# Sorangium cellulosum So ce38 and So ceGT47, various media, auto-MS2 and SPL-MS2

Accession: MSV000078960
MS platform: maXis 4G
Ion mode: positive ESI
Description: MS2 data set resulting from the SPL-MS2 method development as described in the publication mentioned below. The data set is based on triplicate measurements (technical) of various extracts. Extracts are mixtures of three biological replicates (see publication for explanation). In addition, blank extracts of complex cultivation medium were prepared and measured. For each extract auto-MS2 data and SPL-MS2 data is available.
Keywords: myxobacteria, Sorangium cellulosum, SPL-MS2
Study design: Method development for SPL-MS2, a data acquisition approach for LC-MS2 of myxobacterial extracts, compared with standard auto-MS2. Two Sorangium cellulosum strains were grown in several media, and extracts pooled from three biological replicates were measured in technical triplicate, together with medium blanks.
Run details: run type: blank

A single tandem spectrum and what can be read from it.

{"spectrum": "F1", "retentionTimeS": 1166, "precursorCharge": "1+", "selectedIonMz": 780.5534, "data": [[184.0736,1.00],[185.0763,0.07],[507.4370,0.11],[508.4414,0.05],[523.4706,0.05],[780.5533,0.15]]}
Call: Main product ions: 523.4706 C33H63O4+, 507.4370 C32H59O4+, 184.0736 C5H15NO4P+. phosphatidylcholine; PC 36:5; C44H78NO8P; [M+H]+. Sum composition; the individual chains are not resolved.
